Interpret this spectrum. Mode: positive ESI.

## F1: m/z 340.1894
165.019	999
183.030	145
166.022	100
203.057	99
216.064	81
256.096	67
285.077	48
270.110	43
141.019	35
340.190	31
Not annotated. Elutes at 383 s.

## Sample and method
Source given for the study: food fermentation metagenome
Acquired on: maXis
Study design: Untargeted LC-MS/MS metabolomics of a plate of fermented food samples (pickles, yogurt, tempeh, miso, bread, chocolate, salami and others) from the Global FoodOmics project. Samples are ethanol extracts with no designed treatment comparison; foods differ by type.
Preparation in this study: Standard ethanol extraction; C18 reversed-phase UHPLC, Bruker maXis Impact, positive polarity data-dependent LC-MS/MS.
This injection: extract: ethanol; food description: Styrian Golding hops pellet; dose: 10 uL injection; material: Grain_mixtures_zoo_foods_other_plant; method: maXis Impact, C18 RP-UHPLC, positive mode LC-MS/MS
Project: GFOP - Food - Plate4 fermented
